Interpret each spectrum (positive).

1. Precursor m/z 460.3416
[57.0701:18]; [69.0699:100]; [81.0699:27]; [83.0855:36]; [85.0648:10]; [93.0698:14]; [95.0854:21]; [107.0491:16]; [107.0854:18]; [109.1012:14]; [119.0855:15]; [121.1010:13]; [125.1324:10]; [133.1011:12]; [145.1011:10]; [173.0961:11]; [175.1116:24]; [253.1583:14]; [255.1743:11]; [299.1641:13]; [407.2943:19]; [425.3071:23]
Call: Ion C28H46NO4+, likely [M+NH4]+ of C28H42O4; structure open. Retention time: 444 s.
Annotated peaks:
407.2943: C28H39O2+ (loss of 2 H2O + NH3)
255.1743: C18H23O+
253.1583: C18H21O+
175.1116: C12H15O+
173.0961: C12H13O+
145.1011: C11H13+
133.1011: C10H13+
125.1324: C9H17+
119.0855: C9H11+
109.1012: C8H13+
107.0854: C8H11+
107.0491: C7H7O+
95.0854: C7H11+
93.0698: C7H9+
85.0648: C5H9O+
83.0855: C6H11+
81.0699: C6H9+
69.0699: C5H9+
57.0701: C4H9+

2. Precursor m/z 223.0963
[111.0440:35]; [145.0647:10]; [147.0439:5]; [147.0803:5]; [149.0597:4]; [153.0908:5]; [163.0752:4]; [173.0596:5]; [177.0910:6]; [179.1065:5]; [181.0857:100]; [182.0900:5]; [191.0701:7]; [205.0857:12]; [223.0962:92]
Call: Composition C12H15O4+; not identified further. Retention time: 454 s.
Annotated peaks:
223.0962: C12H15O4+ (precursor)
205.0857: C12H13O3+ (loss of H2O)
191.0701: C11H11O3+ (loss of CH4O)
181.0857: C10H13O3+ (loss of C2H2O)
179.1065: C11H15O2+ (loss of CO2)
177.0910: C11H13O2+ (loss of CH2O2)
173.0596: C11H9O2+ (loss of CH6O2)
163.0752: C10H11O2+ (loss of C2H4O2)
153.0908: C9H13O2+ (loss of C3H2O2)
149.0597: C9H9O2+ (loss of C3H6O2)
147.0803: C10H11O+ (loss of C2H4O3)
147.0439: C9H7O2+ (loss of C3H8O2)
145.0647: C10H9O+ (loss of C2H6O3)
111.0440: C6H7O2+

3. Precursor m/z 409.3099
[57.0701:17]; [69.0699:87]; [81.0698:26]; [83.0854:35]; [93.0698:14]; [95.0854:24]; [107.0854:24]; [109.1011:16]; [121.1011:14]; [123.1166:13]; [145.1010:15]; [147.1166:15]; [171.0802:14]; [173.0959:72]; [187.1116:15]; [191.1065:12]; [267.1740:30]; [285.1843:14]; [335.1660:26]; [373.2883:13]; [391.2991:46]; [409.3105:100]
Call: Composition C28H41O2+; not identified further. Retention time: 450 s.
Annotated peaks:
409.3105: C28H41O2+ (precursor)
391.2991: C28H39O+ (loss of H2O)
373.2883: C28H37+ (loss of 2 H2O)
285.1843: C19H25O2+
267.1740: C19H23O+
191.1065: C12H15O2+
187.1116: C13H15O+
173.0959: C12H13O+
171.0802: C12H11O+
147.1166: C11H15+
145.1010: C11H13+
123.1166: C9H15+
109.1011: C8H13+
107.0854: C8H11+
95.0854: C7H11+
93.0698: C7H9+
83.0854: C6H11+
81.0698: C6H9+
69.0699: C5H9+
57.0701: C4H9+

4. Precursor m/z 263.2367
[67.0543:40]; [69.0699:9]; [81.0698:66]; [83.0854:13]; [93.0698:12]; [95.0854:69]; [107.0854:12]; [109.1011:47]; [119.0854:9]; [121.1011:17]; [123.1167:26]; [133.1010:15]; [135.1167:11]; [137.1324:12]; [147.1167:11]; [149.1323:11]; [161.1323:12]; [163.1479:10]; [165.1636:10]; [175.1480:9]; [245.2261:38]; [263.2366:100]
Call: Composition C18H31O+; not identified further. Class: Fatty Acyls. Retention time: 457 s.
Annotated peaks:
263.2366: C18H31O+ (precursor)
245.2261: C18H29+ (loss of H2O)
175.1480: C13H19+ (loss of C5H12O)
165.1636: C12H21+ (loss of C6H10O)
163.1479: C12H19+
161.1323: C12H17+
149.1323: C11H17+
147.1167: C11H15+
137.1324: C10H17+
135.1167: C10H15+
133.1010: C10H13+
123.1167: C9H15+
119.0854: C9H11+
109.1011: C8H13+
107.0854: C8H11+
95.0854: C7H11+
93.0698: C7H9+
83.0854: C6H11+
81.0698: C6H9+
69.0699: C5H9+
67.0543: C5H7+

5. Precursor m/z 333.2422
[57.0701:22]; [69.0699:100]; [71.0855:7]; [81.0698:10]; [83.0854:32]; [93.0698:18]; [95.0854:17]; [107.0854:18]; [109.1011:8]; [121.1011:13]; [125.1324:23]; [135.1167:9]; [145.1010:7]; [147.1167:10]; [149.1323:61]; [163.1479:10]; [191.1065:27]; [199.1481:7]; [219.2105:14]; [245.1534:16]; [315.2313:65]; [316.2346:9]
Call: Composition C21H33O3+; not identified further. Class: Prenol lipids. Retention time: 453 s.
Annotated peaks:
315.2313: C21H31O2+ (loss of H2O)
245.1534: C16H21O2+ (loss of C5H12O)
219.2105: C16H27+
199.1481: C15H19+
191.1065: C12H15O2+
163.1479: C12H19+
149.1323: C11H17+
147.1167: C11H15+
145.1010: C11H13+
135.1167: C10H15+
125.1324: C9H17+
109.1011: C8H13+
107.0854: C8H11+
95.0854: C7H11+
93.0698: C7H9+
83.0854: C6H11+
81.0698: C6H9+
71.0855: C5H11+
69.0699: C5H9+
57.0701: C4H9+

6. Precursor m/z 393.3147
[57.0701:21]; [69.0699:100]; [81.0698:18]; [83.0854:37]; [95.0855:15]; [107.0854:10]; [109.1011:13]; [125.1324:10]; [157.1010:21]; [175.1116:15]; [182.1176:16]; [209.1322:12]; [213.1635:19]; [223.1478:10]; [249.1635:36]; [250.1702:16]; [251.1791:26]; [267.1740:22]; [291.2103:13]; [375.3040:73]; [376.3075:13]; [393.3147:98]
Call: Composition C28H41O+; not identified further. Class: Steroids and steroid derivatives. Retention time: 451 s.
Annotated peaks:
393.3147: C28H41O+ (precursor)
375.3040: C28H39+ (loss of H2O)
291.2103: C22H27+
267.1740: C19H23O+
251.1791: C19H23+
249.1635: C19H21+
223.1478: C17H19+
213.1635: C16H21+
209.1322: C16H17+
175.1116: C12H15O+
157.1010: C12H13+
125.1324: C9H17+
109.1011: C8H13+
107.0854: C8H11+
95.0855: C7H11+
83.0854: C6H11+
81.0698: C6H9+
69.0699: C5H9+
57.0701: C4H9+

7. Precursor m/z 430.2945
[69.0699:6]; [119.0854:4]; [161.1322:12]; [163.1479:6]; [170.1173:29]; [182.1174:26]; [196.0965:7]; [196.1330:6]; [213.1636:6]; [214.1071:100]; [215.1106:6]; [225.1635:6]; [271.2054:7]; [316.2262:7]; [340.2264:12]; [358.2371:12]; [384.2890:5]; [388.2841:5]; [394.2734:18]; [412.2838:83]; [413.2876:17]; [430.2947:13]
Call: Level 2: C26H39NO4 | [M+H]+ | CC1CC(C)C2C(C=CC(C3(C)OC3C)C2C(=O)c2c(O)c(C(C)CC)n(C)c2O)C1. Retention time: 448 s.
Annotated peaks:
430.2947: C26H40NO4+ (precursor)
412.2838: C26H38NO3+ (loss of H2O)
394.2734: C26H36NO2+ (loss of 2 H2O)
388.2841: C24H38NO3+ (loss of C2H2O)
384.2890: C25H38NO2+ (loss of CH2O2)
358.2371: C22H32NO3+ from *C1C=CC2CC(C)CC(C)C2C1C(=O)c1c(O)c(C(C)CC)n(C)c1O
340.2264: C22H30NO2+ (loss of C4H10O2)
316.2262: C20H30NO2+
225.1635: C17H21+
214.1071: C10H16NO4+
213.1636: C16H21+
196.1330: C11H18NO2+
196.0965: C10H14NO3+ from *C(=O)c1c(O)c(C(C)CC)n(C)c1O
182.1174: C10H16NO2+
170.1173: C9H16NO2+ from *c1c(O)c(C(C)CC)n(C)c1O
163.1479: C12H19+
161.1322: C12H17+
119.0854: C9H11+
69.0699: C5H9+

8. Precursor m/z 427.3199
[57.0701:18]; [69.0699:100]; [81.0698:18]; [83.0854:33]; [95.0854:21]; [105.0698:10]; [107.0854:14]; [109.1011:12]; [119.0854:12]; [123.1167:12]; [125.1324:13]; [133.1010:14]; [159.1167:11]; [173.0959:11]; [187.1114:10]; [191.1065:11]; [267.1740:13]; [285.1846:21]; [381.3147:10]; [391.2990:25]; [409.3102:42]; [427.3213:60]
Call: Composition C28H43O3+; not identified further. Class: Steroids and steroid derivatives. Retention time: 455 s.
Annotated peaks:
427.3213: C28H43O3+ (precursor)
409.3102: C28H41O2+ (loss of H2O)
391.2990: C28H39O+ (loss of 2 H2O)
381.3147: C27H41O+ (loss of CH2O2)
285.1846: C19H25O2+
267.1740: C19H23O+
191.1065: C12H15O2+
187.1114: C13H15O+
173.0959: C12H13O+
159.1167: C12H15+
133.1010: C10H13+
125.1324: C9H17+
123.1167: C9H15+
119.0854: C9H11+
109.1011: C8H13+
107.0854: C8H11+
105.0698: C8H9+
95.0854: C7H11+
83.0854: C6H11+
81.0698: C6H9+
69.0699: C5H9+
57.0701: C4H9+

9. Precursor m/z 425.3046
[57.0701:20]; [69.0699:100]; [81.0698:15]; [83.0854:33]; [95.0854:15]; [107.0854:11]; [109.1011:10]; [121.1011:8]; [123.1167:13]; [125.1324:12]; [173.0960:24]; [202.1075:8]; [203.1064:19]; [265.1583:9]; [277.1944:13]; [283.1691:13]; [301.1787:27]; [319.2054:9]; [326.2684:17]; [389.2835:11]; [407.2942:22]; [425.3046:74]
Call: Composition C28H41O3+; not identified further. Retention time: 457 s.
Annotated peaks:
425.3046: C28H41O3+ (precursor)
407.2942: C28H39O2+ (loss of H2O)
389.2835: C28H37O+ (loss of 2 H2O)
301.1787: C19H25O3+
283.1691: C19H23O2+
277.1944: C21H25+
265.1583: C19H21O+
203.1064: C13H15O2+
173.0960: C12H13O+
125.1324: C9H17+
123.1167: C9H15+
109.1011: C8H13+
107.0854: C8H11+
95.0854: C7H11+
83.0854: C6H11+
81.0698: C6H9+
69.0699: C5H9+
57.0701: C4H9+

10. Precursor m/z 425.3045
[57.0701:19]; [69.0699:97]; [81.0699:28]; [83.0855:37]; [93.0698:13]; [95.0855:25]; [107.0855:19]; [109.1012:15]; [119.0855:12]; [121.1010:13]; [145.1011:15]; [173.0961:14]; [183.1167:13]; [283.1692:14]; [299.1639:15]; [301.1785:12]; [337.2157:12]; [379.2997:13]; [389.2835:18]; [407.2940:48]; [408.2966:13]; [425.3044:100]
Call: Composition C28H41O3+; not identified further. Class: Steroids and steroid derivatives. Retention time: 444 s.
Annotated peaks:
425.3044: C28H41O3+ (precursor)
407.2940: C28H39O2+ (loss of H2O)
389.2835: C28H37O+ (loss of 2 H2O)
379.2997: C27H39O+ (loss of CH2O2)
337.2157: C23H29O2+ (loss of C5H12O)
301.1785: C19H25O3+
299.1639: C19H23O3+
283.1692: C19H23O2+
183.1167: C14H15+
173.0961: C12H13O+
145.1011: C11H13+
119.0855: C9H11+
109.1012: C8H13+
107.0855: C8H11+
95.0855: C7H11+
93.0698: C7H9+
83.0855: C6H11+
81.0699: C6H9+
69.0699: C5H9+
57.0701: C4H9+

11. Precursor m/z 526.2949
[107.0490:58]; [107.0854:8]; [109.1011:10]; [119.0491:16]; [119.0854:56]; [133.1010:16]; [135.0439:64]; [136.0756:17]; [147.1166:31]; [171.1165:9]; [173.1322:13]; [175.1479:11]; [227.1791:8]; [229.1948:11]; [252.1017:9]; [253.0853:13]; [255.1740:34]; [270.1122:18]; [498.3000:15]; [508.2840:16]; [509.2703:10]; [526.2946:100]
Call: Composition C34H40NO4+; not identified further. Retention time: 448 s.
Annotated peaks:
526.2946: C34H40NO4+ (precursor)
508.2840: C34H38NO3+ (loss of H2O)
498.3000: C33H40NO3+ (loss of CO)
270.1122: C16H16NO3+
255.1740: C18H23O+
253.0853: C16H13O3+
252.1017: C16H14NO2+
229.1948: C17H25+
227.1791: C17H23+
175.1479: C13H19+
173.1322: C13H17+
171.1165: C13H15+
147.1166: C11H15+
136.0756: C8H10NO+
135.0439: C8H7O2+
133.1010: C10H13+
119.0854: C9H11+
119.0491: C8H7O+
109.1011: C8H13+
107.0854: C8H11+
107.0490: C7H7O+

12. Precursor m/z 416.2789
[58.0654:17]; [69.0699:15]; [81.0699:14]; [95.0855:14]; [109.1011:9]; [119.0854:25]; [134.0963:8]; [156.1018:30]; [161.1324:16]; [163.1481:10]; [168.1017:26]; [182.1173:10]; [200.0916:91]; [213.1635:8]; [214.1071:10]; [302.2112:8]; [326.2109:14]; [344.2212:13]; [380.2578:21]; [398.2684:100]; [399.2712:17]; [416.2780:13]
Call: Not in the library, but it fragments like a known compound (CCC(C)c1c(O)c(C(=O)C2C3C(C)CC(C)CC3C=CC2C2(C)OC2C)c(O)n1C) offset by -14.0157 = -CH2. (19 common, 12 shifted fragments) That gives C25H37NO4 ([M+H]+). Suggests one CH2 fewer (demethylated form or lower homolog). The scaffold is a hypothesis. Retention time: 454 s.
Annotated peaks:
416.2780: C25H38NO4+ (precursor)
398.2684: C25H36NO3+ (loss of H2O)
380.2578: C25H34NO2+ (loss of 2 H2O)
344.2212: C21H30NO3+ (loss of C4H8O)
326.2109: C21H28NO2+ (loss of C4H10O2)
302.2112: C19H28NO2+
214.1071: C10H16NO4+
213.1635: C16H21+
200.0916: C9H14NO4+
182.1173: C10H16NO2+
168.1017: C9H14NO2+
163.1481: C12H19+
161.1324: C12H17+
156.1018: C8H14NO2+
119.0854: C9H11+
109.1011: C8H13+
95.0855: C7H11+
81.0699: C6H9+
69.0699: C5H9+

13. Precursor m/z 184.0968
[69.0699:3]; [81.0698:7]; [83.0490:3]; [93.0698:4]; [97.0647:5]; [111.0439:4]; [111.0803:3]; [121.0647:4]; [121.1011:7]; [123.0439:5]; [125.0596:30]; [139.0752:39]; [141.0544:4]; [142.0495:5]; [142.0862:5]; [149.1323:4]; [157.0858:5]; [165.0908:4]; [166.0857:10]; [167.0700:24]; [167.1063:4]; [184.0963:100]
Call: Composition C9H14NO3+; not identified further. Retention time: 453 s.
Annotated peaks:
184.0963: C9H14NO3+ (precursor)
167.0700: C9H11O3+ (loss of NH3)
166.0857: C9H12NO2+ (loss of H2O)
157.0858: C8H13O3+ (loss of HCN)
142.0862: C7H12NO2+ (loss of C2H2O)
142.0495: C6H8NO3+ (loss of C3H6)
141.0544: C7H9O3+ (loss of C2H5N)
139.0752: C8H11O2+ (loss of CH3NO)
125.0596: C7H9O2+ (loss of C2H5NO)
123.0439: C7H7O2+ (loss of C2H7NO)
121.0647: C8H9O+ (loss of CH5NO2)
111.0803: C7H11O+ (loss of C2H3NO2)
111.0439: C6H7O2+ (loss of C3H7NO)
97.0647: C6H9O+ (loss of C3H5NO2)
93.0698: C7H9+ (loss of C2H5NO3)
83.0490: C5H7O+
81.0698: C6H9+
69.0699: C5H9+

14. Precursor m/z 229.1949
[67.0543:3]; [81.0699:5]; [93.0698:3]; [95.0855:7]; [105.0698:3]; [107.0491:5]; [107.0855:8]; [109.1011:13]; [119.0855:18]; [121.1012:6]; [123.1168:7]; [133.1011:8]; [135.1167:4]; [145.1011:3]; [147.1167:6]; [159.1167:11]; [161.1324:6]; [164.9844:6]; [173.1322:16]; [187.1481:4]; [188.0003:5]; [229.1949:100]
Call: Composition C17H25+; not identified further. Retention time: 448 s.
Annotated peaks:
229.1949: C17H25+ (precursor)
187.1481: C14H19+ (loss of C3H6)
173.1322: C13H17+ (loss of C4H8)
161.1324: C12H17+ (loss of C5H8)
159.1167: C12H15+ (loss of C5H10)
147.1167: C11H15+ (loss of C6H10)
145.1011: C11H13+ (loss of C6H12)
135.1167: C10H15+ (loss of C7H10)
133.1011: C10H13+ (loss of C7H12)
123.1168: C9H15+
119.0855: C9H11+
109.1011: C8H13+
107.0855: C8H11+
105.0698: C8H9+
95.0855: C7H11+
93.0698: C7H9+
81.0699: C6H9+
67.0543: C5H7+

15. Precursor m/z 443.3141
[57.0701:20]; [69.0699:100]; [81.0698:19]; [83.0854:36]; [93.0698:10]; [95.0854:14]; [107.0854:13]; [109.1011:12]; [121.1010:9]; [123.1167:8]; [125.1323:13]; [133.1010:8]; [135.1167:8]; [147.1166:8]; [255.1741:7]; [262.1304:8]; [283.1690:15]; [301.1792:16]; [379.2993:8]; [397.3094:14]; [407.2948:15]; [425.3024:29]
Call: Composition C28H43O4+; not identified further. Retention time: 449 s.
Annotated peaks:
407.2948: C28H39O2+ (loss of 2 H2O)
397.3094: C27H41O2+ (loss of CH2O2)
379.2993: C27H39O+ (loss of CH2O2 + H2O)
301.1792: C19H25O3+
283.1690: C19H23O2+
255.1741: C18H23O+
147.1166: C11H15+
135.1167: C10H15+
133.1010: C10H13+
125.1323: C9H17+
123.1167: C9H15+
109.1011: C8H13+
107.0854: C8H11+
95.0854: C7H11+
93.0698: C7H9+
83.0854: C6H11+
81.0698: C6H9+
69.0699: C5H9+
57.0701: C4H9+

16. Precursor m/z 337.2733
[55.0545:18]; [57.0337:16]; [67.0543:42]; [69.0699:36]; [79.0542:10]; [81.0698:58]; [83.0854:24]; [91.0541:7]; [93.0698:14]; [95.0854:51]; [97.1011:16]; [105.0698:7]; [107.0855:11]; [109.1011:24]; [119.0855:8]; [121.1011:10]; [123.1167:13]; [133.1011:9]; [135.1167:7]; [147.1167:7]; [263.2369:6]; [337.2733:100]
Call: Composition C21H37O3+; not identified further. Retention time: 449 s.
Annotated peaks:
337.2733: C21H37O3+ (precursor)
263.2369: C18H31O+ (loss of C3H6O2)
147.1167: C11H15+
135.1167: C10H15+
133.1011: C10H13+
123.1167: C9H15+
119.0855: C9H11+
109.1011: C8H13+
107.0855: C8H11+
105.0698: C8H9+
97.1011: C7H13+
95.0854: C7H11+
93.0698: C7H9+
91.0541: C7H7+
83.0854: C6H11+
81.0698: C6H9+
79.0542: C6H7+
69.0699: C5H9+
67.0543: C5H7+
57.0337: C3H5O+
55.0545: C4H7+

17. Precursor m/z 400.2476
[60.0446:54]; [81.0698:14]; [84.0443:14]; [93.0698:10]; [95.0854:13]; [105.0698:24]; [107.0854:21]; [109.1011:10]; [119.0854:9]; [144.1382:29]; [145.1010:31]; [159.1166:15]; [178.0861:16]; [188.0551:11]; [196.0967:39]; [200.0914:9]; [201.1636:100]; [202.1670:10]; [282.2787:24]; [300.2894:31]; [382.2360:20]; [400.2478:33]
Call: C24H33NO4, [M+H]+: Altersetin or an isomer (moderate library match). CC=CC=CC1C=CC2CC(C)CCC2C1(C)C(O)=C1C(=O)C(C(C)O)N=C1O Could also be CC=CC=CC1C=CC2CC(C)CCC2C1(C)C(=O)c1c(O)[nH]c(C(C)O)c1O. Compound class: Organoheterocyclic compounds / Pyrrolines. Retention time: 457 s.
Annotated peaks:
400.2478: C24H34NO4+ (precursor)
382.2360: C24H32NO3+ (loss of H2O)
201.1636: C15H21+
196.0967: C10H14NO3+
178.0861: C10H12NO2+
159.1166: C12H15+
145.1010: C11H13+
119.0854: C9H11+
109.1011: C8H13+
107.0854: C8H11+
105.0698: C8H9+
95.0854: C7H11+
93.0698: C7H9+
84.0443: C4H6NO+
81.0698: C6H9+

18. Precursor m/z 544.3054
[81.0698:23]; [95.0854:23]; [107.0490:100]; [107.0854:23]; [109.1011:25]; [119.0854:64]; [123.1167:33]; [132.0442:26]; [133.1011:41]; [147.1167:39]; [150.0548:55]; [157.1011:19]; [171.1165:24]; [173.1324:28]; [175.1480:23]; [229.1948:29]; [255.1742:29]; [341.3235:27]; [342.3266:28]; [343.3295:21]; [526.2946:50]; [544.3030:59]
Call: Composition C34H42NO5+; not identified further. Retention time: 445 s.
Annotated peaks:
544.3030: C34H42NO5+ (precursor)
526.2946: C34H40NO4+ (loss of H2O)
255.1742: C18H23O+
229.1948: C17H25+
175.1480: C13H19+
173.1324: C13H17+
171.1165: C13H15+
157.1011: C12H13+
150.0548: C8H8NO2+
147.1167: C11H15+
133.1011: C10H13+
132.0442: C8H6NO+
123.1167: C9H15+
119.0854: C9H11+
109.1011: C8H13+
107.0854: C8H11+
107.0490: C7H7O+
95.0854: C7H11+
81.0698: C6H9+

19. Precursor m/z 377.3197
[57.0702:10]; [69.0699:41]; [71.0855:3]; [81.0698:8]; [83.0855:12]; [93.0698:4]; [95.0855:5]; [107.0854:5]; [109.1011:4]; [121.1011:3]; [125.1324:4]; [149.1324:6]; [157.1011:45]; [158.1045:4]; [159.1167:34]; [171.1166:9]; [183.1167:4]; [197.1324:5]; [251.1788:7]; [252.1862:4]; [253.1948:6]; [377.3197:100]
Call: Composition C28H41+; not identified further. Retention time: 444 s.
Annotated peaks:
377.3197: C28H41+ (precursor)
253.1948: C19H25+
251.1788: C19H23+
197.1324: C15H17+
183.1167: C14H15+
171.1166: C13H15+
159.1167: C12H15+
157.1011: C12H13+
149.1324: C11H17+
125.1324: C9H17+
109.1011: C8H13+
107.0854: C8H11+
95.0855: C7H11+
93.0698: C7H9+
83.0855: C6H11+
81.0698: C6H9+
71.0855: C5H11+
69.0699: C5H9+
57.0702: C4H9+
Ranked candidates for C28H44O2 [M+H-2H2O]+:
CC1=C(C=CC2=CCCC3(C)C2CCC3C(C)C=CC(C)C(C)C)CC(O)CC1O, p=0.06
CC(C)C(C)C=CC(C)C1CCC2C3=C(CCC21C)C1(C)CCC(O)CC1(O)C=C3 (in silico), p=0.05
something else, p=0.89

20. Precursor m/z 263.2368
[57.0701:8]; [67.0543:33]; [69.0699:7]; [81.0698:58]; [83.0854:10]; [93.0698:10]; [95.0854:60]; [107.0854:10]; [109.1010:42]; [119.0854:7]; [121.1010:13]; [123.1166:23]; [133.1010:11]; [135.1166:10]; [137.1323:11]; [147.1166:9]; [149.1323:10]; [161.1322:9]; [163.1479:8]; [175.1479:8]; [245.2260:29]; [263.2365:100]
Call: Composition C18H31O+; not identified further. Class: Fatty Acyls. Retention time: 447 s.
Annotated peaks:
263.2365: C18H31O+ (precursor)
245.2260: C18H29+ (loss of H2O)
175.1479: C13H19+ (loss of C5H12O)
163.1479: C12H19+
161.1322: C12H17+
149.1323: C11H17+
147.1166: C11H15+
137.1323: C10H17+
135.1166: C10H15+
133.1010: C10H13+
123.1166: C9H15+
119.0854: C9H11+
109.1010: C8H13+
107.0854: C8H11+
95.0854: C7H11+
93.0698: C7H9+
83.0854: C6H11+
81.0698: C6H9+
69.0699: C5H9+
67.0543: C5H7+
57.0701: C4H9+

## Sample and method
Organism or sample type: Alternaria
Acquired on: Q Exactive
Preparation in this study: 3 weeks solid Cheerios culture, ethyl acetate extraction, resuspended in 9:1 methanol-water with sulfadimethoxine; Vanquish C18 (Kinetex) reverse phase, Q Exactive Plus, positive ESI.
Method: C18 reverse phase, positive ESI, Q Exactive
Extract: ethyl acetate
Time: 3 weeks
Material: fungal culture extract
Title: Chemical and Genetic Fungal Diversity
